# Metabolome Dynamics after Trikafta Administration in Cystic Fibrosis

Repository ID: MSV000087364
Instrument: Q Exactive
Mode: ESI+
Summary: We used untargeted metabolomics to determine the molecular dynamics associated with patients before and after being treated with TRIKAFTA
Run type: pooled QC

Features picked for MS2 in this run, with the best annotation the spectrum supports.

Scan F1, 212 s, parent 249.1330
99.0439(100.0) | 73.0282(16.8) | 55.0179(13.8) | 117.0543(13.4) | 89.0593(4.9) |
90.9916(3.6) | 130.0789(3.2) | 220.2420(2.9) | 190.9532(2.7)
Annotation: The ion is C11H21O6+.
Peaks:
  117.0543 = C5H9O3+
  99.0439 = C5H7O2+
  89.0593 = C4H9O2+
  73.0282 = C3H5O2+
  55.0179 = C3H3O+
Possible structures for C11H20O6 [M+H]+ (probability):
  2-[2-[2-(2-hydroxyethoxy)ethoxy]ethoxy]ethyl prop-2-enoate, C=CC(=O)OCCOCCOCCOCCO, p=23%
  O=C1CCOCCOCCOCCOCCO1 (in silico), p=4%
  not listed, p=73%

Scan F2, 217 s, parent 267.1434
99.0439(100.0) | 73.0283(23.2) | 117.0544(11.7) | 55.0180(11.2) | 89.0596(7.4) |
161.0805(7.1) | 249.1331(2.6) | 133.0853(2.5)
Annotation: C11H23O7+; most likely C11H22O7 as [M+H]+. No structure assigned.
Peaks:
  161.0805 = C7H13O4+
  117.0544 = C5H9O3+
  99.0439 = C5H7O2+
  89.0596 = C4H9O2+
  73.0283 = C3H5O2+
  55.0180 = C3H3O+
Possible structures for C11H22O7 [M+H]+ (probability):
  O=C(O)CCOCCOCCOCCOCCO (in silico), p=4%
  O=C(CCO)OCCOCCOCCOCCO (in silico), p=3%
  O=C(CCOCCO)OCCOCCOCCO (in silico), p=3%
  not listed, p=90%

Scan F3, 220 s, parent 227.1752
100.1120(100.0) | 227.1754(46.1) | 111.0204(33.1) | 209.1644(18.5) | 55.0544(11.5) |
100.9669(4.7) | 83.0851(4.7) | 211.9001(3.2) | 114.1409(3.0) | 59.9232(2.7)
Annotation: C12H23N2O2+; most likely C12H22N2O2 as [M+H]+. No structure assigned.
Peaks:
  227.1754 = C12H23N2O2+ precursor
  209.1644 = C12H21N2O+
  100.1120 = C6H14N+
  83.0851 = C6H11+
  55.0544 = C4H7+
Possible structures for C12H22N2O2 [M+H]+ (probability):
  1,8-diazacyclotetradecane-2,7-dione, O=C1CCCCC(=O)NCCCCCCN1, p=43%
  not listed, p=57%

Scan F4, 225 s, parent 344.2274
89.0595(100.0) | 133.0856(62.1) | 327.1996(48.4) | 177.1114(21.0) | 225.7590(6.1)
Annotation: C14H30O8, seen as [M+NH4]+; assigned to heptaethylene glycol, OCCOCCOCCOCCOCCOCCOCCO. Likely class: Organooxygen compounds.
Peaks:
  327.1996 = C14H31O8+
  177.1114 = C8H17O4+ (*CCOCCOCCOCCO)
  133.0856 = C6H13O3+ (*CCOCCOCCO)
  89.0595 = C4H9O2+ (*CCOCCO)
Possible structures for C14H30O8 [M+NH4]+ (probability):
  heptaethylene glycol, OCCOCCOCCOCCOCCOCCOCCO, p=95%
  not listed, p=5%

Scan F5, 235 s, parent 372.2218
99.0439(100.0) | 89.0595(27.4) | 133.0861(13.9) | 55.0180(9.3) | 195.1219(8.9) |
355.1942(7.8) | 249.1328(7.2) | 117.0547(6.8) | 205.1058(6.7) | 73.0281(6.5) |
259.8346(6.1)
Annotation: C15H34NO9+; most likely C15H30O9 as [M+NH4]+. No structure assigned. Likely class: Carboxylic acids and derivatives.
Peaks:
  355.1942 = C15H31O9+
  195.1219 = C8H19O5+
  133.0861 = C6H13O3+
  117.0547 = C5H9O3+
  99.0439 = C5H7O2+
  89.0595 = C4H9O2+
  73.0281 = C3H5O2+
  55.0180 = C3H3O+
Possible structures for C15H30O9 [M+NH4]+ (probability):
  O=C(O)CCOCCOCCOCCOCCOCCOCCO, p=21%
  O=C(CCOCCOCCO)OCCOCCOCCOCCO (in silico), p=5%
  O=C(CCOCCOCCOCCO)OCCOCCOCCO (in silico), p=3%
  O=C(CCOCCOCCOCCOCCO)OCCOCCO (in silico), p=3%
  not listed, p=68%

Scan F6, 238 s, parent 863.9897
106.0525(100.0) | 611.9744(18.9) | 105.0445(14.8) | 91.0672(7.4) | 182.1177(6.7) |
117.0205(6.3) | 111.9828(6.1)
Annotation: Not annotated.

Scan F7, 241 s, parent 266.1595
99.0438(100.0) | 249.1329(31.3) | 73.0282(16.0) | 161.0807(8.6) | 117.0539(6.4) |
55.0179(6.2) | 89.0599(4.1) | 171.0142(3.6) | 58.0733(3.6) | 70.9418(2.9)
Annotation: The ion is C11H24NO6+.
Peaks:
  249.1329 = C11H21O6+
  161.0807 = C7H13O4+
  117.0539 = C5H9O3+
  99.0438 = C5H7O2+
  89.0599 = C4H9O2+
  73.0282 = C3H5O2+
  55.0179 = C3H3O+

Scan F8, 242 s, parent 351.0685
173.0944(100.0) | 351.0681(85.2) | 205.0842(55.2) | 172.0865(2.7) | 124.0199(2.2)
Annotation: Not annotated.

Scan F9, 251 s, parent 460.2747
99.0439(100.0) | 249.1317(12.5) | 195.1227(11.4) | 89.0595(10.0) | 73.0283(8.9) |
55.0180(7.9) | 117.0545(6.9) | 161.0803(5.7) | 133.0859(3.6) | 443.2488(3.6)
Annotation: C19H42NO11+; most likely C19H38O11 as [M+NH4]+. No structure assigned.
Peaks:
  195.1227 = C8H19O5+
  161.0803 = C7H13O4+
  117.0545 = C5H9O3+
  99.0439 = C5H7O2+
  89.0595 = C4H9O2+
  73.0283 = C3H5O2+
  55.0180 = C3H3O+
Possible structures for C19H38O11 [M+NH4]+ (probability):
  O=C(O)CCOCCOCCOCCOCCOCCOCCOCCOCCO, p=20%
  O=C(CCOCCOCCOCCOCCO)OCCOCCOCCOCCO (in silico), p=15%
  not listed, p=65%

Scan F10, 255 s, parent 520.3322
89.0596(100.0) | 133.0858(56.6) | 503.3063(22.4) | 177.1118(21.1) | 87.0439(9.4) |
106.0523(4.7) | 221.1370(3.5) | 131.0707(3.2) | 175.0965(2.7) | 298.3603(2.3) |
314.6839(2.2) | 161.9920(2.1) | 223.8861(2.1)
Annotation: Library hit: undecaethylene glycol; C22H46O12; [M+NH4]+; OCCOCCOCCOCCOCCOCCOCCOCCOCCOCCOCCO. A positional isomer or stereoisomer could give the same spectrum. Compound class: Organic oxygen compounds > Organooxygen compounds.
Peaks:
  503.3063 = C22H47O12+
  221.1370 = C10H21O5+ (*CCOCCOCCOCCOCCO)
  177.1118 = C8H17O4+ (*CCOCCOCCOCCO)
  175.0965 = C8H15O4+
  133.0858 = C6H13O3+ (*CCOCCOCCO)
  131.0707 = C6H11O3+
  89.0596 = C4H9O2+ (*CCOCCO)
  87.0439 = C4H7O2+

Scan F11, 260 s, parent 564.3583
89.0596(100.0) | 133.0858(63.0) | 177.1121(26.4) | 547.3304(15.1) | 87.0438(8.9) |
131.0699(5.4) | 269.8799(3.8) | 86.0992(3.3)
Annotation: C24H50O13, seen as [M+NH4]+. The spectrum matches dodecaethylene glycol, OCCOCCOCCOCCOCCOCCOCCOCCOCCOCCOCCOCCO (MSI level 2). Regioisomers cannot be ruled out by MS2. (Organooxygen compounds).
Peaks:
  547.3304 = C24H51O13+
  177.1121 = C8H17O4+ (*CCOCCOCCOCCO)
  133.0858 = C6H13O3+ (*CCOCCOCCO)
  131.0699 = C6H11O3+
  89.0596 = C4H9O2+ (*CCOCCO)
  87.0438 = C4H7O2+

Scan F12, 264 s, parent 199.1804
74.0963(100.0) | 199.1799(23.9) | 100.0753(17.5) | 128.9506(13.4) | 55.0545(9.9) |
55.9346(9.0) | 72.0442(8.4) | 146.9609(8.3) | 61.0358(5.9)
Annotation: C11H23N2O+; most likely C11H22N2O as [M+H]+. No structure assigned. Likely class: Organic carbonic acids and derivatives.
Peaks:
  199.1799 = C11H23N2O+ precursor
  100.0753 = C5H10NO+
  74.0963 = C4H12N+
  72.0442 = C3H6NO+
  55.0545 = C4H7+
Possible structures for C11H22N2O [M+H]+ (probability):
  3-cyclohexyl-1,1-diethylurea, CCN(CC)C(=O)NC1CCCCC1, p=20%
  not listed, p=80%

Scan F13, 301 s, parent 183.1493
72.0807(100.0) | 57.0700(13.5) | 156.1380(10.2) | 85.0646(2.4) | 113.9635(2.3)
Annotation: C10H19N2O+; most likely C10H18N2O as [M+H]+. No structure assigned.
Peaks:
  156.1380 = C9H18NO+
  72.0807 = C4H10N+
  57.0700 = C4H9+

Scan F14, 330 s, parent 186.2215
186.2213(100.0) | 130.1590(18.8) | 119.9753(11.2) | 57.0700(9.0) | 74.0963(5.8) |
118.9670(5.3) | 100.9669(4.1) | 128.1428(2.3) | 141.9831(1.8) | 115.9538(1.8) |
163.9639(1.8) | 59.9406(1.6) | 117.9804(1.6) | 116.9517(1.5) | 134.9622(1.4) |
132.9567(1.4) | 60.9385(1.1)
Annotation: The ion is C12H28N+. Likely class: Organonitrogen compounds.
Peaks:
  186.2213 = C12H28N+ precursor
  130.1590 = C8H20N+
  128.1428 = C8H18N+
  74.0963 = C4H12N+
  57.0700 = C4H9+

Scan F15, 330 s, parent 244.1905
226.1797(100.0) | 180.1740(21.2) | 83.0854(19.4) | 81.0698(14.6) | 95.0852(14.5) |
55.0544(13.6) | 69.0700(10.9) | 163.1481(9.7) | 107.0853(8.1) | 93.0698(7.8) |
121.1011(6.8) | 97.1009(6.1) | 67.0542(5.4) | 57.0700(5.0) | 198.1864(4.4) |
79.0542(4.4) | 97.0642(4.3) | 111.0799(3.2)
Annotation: C13H26NO3+; most likely C13H25NO3 as [M+H]+. No structure assigned. Likely class: Fatty Acyls.
Peaks:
  226.1797 = C13H24NO2+
  180.1740 = C12H22N+
  163.1481 = C12H19+
  121.1011 = C9H13+
  107.0853 = C8H11+
  97.1009 = C7H13+
  97.0642 = C6H9O+
  95.0852 = C7H11+
  93.0698 = C7H9+
  83.0854 = C6H11+
  81.0698 = C6H9+
  79.0542 = C6H7+
  69.0700 = C5H9+
  67.0542 = C5H7+
  57.0700 = C4H9+
  55.0544 = C4H7+
Possible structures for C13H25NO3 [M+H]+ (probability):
  13-amino-13-oxotridecanoic acid, NC(=O)CCCCCCCCCCCC(=O)O (in silico), p=21%
  not listed, p=79%

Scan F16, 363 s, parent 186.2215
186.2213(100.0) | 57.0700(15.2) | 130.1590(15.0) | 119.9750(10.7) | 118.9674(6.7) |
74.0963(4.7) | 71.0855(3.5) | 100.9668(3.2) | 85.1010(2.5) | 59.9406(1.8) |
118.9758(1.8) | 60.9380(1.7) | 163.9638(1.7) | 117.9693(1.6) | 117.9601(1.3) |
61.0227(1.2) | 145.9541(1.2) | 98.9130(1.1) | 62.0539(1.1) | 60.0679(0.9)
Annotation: The ion is C12H28N+. Likely class: Organonitrogen compounds.
Peaks:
  186.2213 = C12H28N+ precursor
  130.1590 = C8H20N+
  85.1010 = C6H13+
  74.0963 = C4H12N+
  71.0855 = C5H11+
  57.0700 = C4H9+

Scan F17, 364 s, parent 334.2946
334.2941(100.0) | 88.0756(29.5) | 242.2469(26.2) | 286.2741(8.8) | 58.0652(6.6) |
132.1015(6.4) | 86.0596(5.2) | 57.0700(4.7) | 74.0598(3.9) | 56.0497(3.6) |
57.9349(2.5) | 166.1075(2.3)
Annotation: The ion is C18H40NO4+. Likely class: Organonitrogen compounds.
Peaks:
  334.2941 = C18H40NO4+ precursor
  286.2741 = C17H36NO2+
  242.2469 = C15H32NO+
  166.1075 = C6H16NO4+
  132.1015 = C6H14NO2+
  88.0756 = C4H10NO+
  86.0596 = C4H8NO+
  74.0598 = C3H8NO+
  58.0652 = C3H8N+
  57.0700 = C4H9+
  56.0497 = C3H6N+

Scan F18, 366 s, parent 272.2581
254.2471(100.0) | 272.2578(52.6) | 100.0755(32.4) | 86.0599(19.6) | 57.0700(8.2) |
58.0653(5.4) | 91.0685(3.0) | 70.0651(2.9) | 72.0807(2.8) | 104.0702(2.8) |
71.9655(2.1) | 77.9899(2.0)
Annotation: The ion is C16H34NO2+.
Peaks:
  272.2578 = C16H34NO2+ precursor
  254.2471 = C16H32NO+
  100.0755 = C5H10NO+
  86.0599 = C4H8NO+
  58.0653 = C3H8N+
  57.0700 = C4H9+

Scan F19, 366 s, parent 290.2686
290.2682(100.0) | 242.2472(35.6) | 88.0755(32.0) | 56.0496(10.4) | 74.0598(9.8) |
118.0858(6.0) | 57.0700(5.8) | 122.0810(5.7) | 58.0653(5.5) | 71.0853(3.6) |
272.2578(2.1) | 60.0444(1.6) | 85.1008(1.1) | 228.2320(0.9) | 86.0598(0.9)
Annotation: The ion is C16H36NO3+. Likely class: Organonitrogen compounds.
Peaks:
  290.2682 = C16H36NO3+ precursor
  272.2578 = C16H34NO2+
  242.2472 = C15H32NO+
  122.0810 = C4H12NO3+
  118.0858 = C5H12NO2+
  88.0755 = C4H10NO+
  74.0598 = C3H8NO+
  71.0853 = C5H11+
  60.0444 = C2H6NO+
  58.0653 = C3H8N+
  57.0700 = C4H9+
  56.0496 = C3H6N+

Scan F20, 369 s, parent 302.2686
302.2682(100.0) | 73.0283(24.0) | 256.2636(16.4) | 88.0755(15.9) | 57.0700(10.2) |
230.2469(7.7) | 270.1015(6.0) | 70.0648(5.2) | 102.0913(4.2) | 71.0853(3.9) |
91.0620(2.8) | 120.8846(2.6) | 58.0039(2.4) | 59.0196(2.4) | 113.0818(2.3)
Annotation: C17H36NO3+; most likely C17H35NO3 as [M+H]+. No structure assigned.
Peaks:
  302.2682 = C17H36NO3+ precursor
  256.2636 = C16H34NO+
  230.2469 = C14H32NO+
  102.0913 = C5H12NO+
  88.0755 = C4H10NO+
  73.0283 = C3H5O2+
  71.0853 = C5H11+
  70.0648 = C4H8N+
  57.0700 = C4H9+

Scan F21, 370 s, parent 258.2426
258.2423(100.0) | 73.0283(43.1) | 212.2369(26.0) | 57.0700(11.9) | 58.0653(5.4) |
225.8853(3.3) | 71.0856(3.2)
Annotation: C15H32NO2+; most likely C15H31NO2 as [M+H]+. No structure assigned. Likely class: Carboxylic acids and derivatives.
Peaks:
  258.2423 = C15H32NO2+ precursor
  212.2369 = C14H30N+
  73.0283 = C3H5O2+
  71.0856 = C5H11+
  58.0653 = C3H8N+
  57.0700 = C4H9+

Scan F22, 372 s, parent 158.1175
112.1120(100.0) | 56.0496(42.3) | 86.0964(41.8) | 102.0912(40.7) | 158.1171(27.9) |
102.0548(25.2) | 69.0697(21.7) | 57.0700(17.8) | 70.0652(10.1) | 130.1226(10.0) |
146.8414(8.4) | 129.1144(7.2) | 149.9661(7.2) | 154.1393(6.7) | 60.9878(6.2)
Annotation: C8H16NO2+; most likely C8H15NO2 as [M+H]+. No structure assigned.
Peaks:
  158.1171 = C8H16NO2+ precursor
  130.1226 = C7H16NO+
  112.1120 = C7H14N+
  102.0912 = C5H12NO+
  102.0548 = C4H8NO2+
  86.0964 = C5H12N+
  70.0652 = C4H8N+
  69.0697 = C5H9+
  57.0700 = C4H9+
  56.0496 = C3H6N+
Possible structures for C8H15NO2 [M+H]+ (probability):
  2-(ethenylamino)-4-methylpentanoic acid, C=CNC(CC(C)C)C(=O)O, p=12%
  2-methyl-4-(2-methylpropyl)-1,3-oxazolidin-5-one, CC(C)CC1NC(C)OC1=O, p=4%
  not listed, p=84%
